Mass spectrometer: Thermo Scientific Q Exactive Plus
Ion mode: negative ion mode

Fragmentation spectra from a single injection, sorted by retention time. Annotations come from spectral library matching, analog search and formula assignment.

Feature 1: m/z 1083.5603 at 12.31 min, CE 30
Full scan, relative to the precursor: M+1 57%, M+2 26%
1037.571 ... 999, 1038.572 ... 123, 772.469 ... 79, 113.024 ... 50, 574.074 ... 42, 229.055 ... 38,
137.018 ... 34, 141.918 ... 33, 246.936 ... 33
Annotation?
Unassigned.

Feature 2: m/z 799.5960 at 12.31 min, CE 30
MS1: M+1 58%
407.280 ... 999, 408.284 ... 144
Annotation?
No confident match or formula.

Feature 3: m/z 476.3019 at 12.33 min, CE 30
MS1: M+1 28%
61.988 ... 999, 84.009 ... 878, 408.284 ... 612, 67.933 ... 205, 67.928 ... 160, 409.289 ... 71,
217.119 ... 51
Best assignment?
Composition C27H42NO6-; not identified further. Another ion of the same compound would help confirm this. (p = 0.92)

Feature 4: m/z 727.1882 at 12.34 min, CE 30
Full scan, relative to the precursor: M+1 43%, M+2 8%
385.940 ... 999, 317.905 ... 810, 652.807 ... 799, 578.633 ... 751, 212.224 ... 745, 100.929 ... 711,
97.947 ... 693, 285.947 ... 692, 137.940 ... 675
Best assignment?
Not annotated.

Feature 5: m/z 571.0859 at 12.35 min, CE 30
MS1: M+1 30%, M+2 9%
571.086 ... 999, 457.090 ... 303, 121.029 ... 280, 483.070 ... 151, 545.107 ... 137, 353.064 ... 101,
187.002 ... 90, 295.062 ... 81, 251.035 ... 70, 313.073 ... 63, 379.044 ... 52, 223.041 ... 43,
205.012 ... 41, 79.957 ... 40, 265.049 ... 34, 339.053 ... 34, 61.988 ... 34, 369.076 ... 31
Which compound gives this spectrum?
Composition C28H20NaO12-; not identified further. Another ion of the same compound would help confirm this. (p = 0.92)

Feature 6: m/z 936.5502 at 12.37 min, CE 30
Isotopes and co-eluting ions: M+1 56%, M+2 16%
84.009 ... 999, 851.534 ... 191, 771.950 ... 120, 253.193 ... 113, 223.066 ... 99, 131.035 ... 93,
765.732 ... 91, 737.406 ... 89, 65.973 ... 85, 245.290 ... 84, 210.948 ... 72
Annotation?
Unknown.

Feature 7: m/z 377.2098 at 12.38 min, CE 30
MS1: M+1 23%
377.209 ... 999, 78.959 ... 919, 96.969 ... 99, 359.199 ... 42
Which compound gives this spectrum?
Likely formula C18H35O6P ([M-H]-, ion C18H34O6P-). (p = 0.99).
Possible structures for C18H35O6P [M-H]- (probability): 13% phosphono (Z,12R)-12-hydroxyoctadec-9-enoate, CCCCCCC(O)CC=CCCCCCCCC(=O)OP(=O)(O)O; 8% 12-phosphonooxy-(9E)-octadecenoate, CCCCCCC(CC=CCCCCCCCC(=O)O)OP(=O)(O)O; 4% phosphono (Z)-octadec-9-eneperoxoate, CCCCCCCCC=CCCCCCCCC(=O)OOP(=O)(O)O; 3% O=C(O)CCCCCCCC=CCCCCCCCCOP(=O)(O)O (in silico); 72% not listed

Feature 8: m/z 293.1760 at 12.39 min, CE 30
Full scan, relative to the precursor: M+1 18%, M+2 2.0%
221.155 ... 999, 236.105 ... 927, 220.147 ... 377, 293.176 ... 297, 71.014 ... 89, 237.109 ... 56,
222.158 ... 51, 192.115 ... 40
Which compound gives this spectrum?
No confident match or formula.

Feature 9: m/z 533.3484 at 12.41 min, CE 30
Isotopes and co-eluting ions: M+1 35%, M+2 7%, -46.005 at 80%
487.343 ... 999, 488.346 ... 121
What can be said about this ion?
Composition C31H49O7-; not identified further. Class: Prenol lipids. (p = 0.93)

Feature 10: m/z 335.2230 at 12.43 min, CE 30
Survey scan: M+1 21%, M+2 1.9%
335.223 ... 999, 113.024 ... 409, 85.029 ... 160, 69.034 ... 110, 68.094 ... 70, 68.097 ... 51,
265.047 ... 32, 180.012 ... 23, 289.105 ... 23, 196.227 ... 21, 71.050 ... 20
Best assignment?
Likely formula C20H32O4 ([M-H]-, ion C20H31O4-). (p = 0.95).
Possible structures for C20H32O4 [M-H]- (probability): 12% CC(C)=CCCC(C)=CCCC(C)=CCOC(=O)CCCC(=O)O; 88% not listed

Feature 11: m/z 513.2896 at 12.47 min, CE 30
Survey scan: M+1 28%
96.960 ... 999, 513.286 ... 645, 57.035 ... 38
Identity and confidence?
Likely formula C27H46O7S ([M-H]-, ion C27H45O7S-). Class: Steroids and steroid derivatives. (p = 0.97).
Possible structures for C27H46O7S [M-H]- (probability): 9% eurysterol A sulfonic acid, CC(C)CCCC(C)C1CCC2C1(C)CCC1C23CC(O)C2(O)CC(OS(=O)(=O)O)CCC12CO3; 9% CC(C)CCCC(C)C1CCC2C3=CC(OS(=O)(=O)O)C4(O)CC(O)CCC4(C)C3(O)CCC21C; 5% CC(C)CC(O)CC(C)C1CCC2C3CC4OC45C(O)C(OS(=O)(=O)O)CCC5(C)C3CCC12C; 4% CC(CC=CC(C)C1CCC2C1(C)CCC1C3(C)CCC(O)CC3CC(O)C12O)COS(=O)(=O)O; 73% not listed

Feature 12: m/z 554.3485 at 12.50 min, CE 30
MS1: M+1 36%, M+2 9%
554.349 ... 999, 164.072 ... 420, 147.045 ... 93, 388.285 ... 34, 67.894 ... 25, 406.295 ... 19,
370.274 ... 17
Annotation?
C33H49NO6, seen as [M-H]-. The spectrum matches Phe-CA, C1CC2(C)C(CC1O)CC(O)C1C2CC(O)C2(C)C(C(C)CCC(=O)NC(Cc3ccccc3)C(=O)O)CCC12 (MSI level 2). The isomer Phe-gMCA (CC(CCC(=O)NC(Cc1ccccc1)C(=O)O)C1CCC2C3C(O)C(O)C4CC(O)CCC4(C)C3CCC12C) fits about as well.

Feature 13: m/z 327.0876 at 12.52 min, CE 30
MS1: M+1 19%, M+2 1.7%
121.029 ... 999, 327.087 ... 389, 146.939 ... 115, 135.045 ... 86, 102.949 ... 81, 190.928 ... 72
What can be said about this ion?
Composition C18H15O6-; not identified further. May be an in-source fragment. (p = 0.98)

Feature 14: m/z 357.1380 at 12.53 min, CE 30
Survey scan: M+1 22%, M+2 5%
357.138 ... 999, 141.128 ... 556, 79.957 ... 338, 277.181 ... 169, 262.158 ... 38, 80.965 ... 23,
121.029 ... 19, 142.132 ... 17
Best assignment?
Likely formula C17H26O6S ([M-H]-, ion C17H25O6S-). (p = 0.99).
Possible structures for C17H26O6S [M-H]- (probability): 20% CCCCCCCC(=O)CCc1ccc(OS(=O)(=O)O)c(OC)c1 (in silico); 80% not listed

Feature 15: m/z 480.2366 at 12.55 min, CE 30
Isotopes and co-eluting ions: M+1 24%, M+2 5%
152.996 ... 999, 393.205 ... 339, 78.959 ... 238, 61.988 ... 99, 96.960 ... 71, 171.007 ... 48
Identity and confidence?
Unknown.

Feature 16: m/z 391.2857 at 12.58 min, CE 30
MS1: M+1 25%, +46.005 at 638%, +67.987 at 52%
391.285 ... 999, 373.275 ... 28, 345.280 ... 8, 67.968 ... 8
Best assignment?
Composition C24H39O4-; not identified further. Class: Steroids and steroid derivatives. (p = 1.00)

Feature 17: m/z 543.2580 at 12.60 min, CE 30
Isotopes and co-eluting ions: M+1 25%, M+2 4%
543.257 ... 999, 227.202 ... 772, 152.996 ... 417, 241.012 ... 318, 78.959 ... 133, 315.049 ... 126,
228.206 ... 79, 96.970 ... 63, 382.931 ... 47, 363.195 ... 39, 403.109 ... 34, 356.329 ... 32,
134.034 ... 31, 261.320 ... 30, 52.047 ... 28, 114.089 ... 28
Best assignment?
lysophosphatidylinositol; LPI 14:0; C23H45O12P; [M-H]-.

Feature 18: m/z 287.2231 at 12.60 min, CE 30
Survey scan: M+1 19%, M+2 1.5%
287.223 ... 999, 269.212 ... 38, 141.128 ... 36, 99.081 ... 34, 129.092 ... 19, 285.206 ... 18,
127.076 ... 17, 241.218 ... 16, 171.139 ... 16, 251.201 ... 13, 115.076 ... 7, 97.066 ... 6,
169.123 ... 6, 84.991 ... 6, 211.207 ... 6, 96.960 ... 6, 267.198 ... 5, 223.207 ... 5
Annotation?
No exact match. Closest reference: 9,10-Dihydroxystearic acid, CCCCCCCCC(O)C(O)CCCCCCCC(=O)O ([M-H]- 315.2541), shifted by -28.0313 (-C2H4). So [M-H]- of C16H32O4. Treat the relationship as a lead only.

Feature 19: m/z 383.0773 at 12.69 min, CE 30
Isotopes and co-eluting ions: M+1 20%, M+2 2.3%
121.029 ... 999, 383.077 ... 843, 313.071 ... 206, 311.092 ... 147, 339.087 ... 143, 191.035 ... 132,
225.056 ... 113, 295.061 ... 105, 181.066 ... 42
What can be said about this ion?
Likely formula C20H16O8 ([M-H]-, ion C20H15O8-). (p = 0.96).
Possible structures for C20H16O8 [M-H]- (probability): 34% O=C1OCCOC(=O)c2ccc(cc2)C(=O)OCCOC(=O)c2ccc1cc2; 15% O=C1OCCOC(=O)c2ccccc2C(=O)OCCOC(=O)c2ccccc21; 9% O=C1OCCOC(=O)c2cccc(c2)C(=O)OCCOC(=O)c2cccc1c2; 42% not listed

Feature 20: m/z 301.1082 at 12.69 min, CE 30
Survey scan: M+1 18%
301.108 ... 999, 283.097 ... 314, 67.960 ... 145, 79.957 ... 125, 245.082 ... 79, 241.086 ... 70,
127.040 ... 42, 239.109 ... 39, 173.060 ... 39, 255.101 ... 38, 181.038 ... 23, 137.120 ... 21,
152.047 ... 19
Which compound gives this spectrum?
Composition C17H17O5-; not identified further. (p = 1.00)

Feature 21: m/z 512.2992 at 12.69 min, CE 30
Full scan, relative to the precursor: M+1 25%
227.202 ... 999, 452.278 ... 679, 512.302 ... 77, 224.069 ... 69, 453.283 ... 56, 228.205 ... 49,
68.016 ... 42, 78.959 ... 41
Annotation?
LPC 14:0, C22H46NO7P, [M+HCOO]-; lysophosphatidylcholine by its class-specific fragments. The spectrum gives chain length, not branching or attachment site.

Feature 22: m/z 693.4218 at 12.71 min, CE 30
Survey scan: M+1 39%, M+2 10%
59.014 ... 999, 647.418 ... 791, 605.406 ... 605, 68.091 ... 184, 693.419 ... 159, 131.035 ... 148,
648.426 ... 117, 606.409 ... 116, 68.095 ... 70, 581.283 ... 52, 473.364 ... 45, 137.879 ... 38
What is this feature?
Composition C38H61O11-; not identified further. (p = 0.95)

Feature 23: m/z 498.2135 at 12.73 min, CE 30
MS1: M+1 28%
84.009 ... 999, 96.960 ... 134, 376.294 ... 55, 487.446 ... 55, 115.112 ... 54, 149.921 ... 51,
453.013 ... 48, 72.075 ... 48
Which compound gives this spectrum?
Unknown.

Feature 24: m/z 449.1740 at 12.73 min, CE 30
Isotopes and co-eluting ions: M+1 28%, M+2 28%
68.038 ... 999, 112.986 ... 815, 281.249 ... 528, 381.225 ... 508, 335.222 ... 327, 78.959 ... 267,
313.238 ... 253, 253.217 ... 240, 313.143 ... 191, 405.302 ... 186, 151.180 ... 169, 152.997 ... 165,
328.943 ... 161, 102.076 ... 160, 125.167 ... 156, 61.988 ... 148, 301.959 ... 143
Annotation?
Unassigned.

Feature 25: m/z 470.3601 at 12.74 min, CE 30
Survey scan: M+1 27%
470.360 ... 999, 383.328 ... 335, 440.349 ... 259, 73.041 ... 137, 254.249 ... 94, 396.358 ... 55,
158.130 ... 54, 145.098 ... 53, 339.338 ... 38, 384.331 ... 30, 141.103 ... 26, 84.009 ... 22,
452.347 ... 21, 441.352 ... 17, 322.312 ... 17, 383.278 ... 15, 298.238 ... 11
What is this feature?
Tentative composition C25H48N3O5-. (p = 0.79)

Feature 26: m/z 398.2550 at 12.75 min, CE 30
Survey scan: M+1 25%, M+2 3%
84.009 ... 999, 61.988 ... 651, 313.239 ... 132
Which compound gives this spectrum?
Level 4: C21H36NO6-.

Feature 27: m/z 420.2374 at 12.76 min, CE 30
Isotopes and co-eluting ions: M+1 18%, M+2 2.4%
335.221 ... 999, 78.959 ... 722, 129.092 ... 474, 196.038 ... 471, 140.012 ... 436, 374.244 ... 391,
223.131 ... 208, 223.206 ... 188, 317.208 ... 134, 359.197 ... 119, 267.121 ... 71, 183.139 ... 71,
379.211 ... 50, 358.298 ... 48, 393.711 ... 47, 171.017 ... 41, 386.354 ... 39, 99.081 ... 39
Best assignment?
Unknown.

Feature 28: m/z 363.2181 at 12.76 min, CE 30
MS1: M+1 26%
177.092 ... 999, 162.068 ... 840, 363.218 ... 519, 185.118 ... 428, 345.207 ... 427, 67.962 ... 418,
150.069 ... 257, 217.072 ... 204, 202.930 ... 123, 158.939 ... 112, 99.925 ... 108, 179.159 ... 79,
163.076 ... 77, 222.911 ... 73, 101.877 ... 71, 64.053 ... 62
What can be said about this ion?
Composition C21H31O5-; not identified further. (p = 1.00)

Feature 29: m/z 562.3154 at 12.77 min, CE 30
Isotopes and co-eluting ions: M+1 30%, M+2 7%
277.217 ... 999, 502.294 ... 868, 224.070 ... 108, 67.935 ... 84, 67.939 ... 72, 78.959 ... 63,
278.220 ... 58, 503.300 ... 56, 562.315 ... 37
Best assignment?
Level 3: LPC 18:3 | C26H48NO7P | [M+HCOO]-.
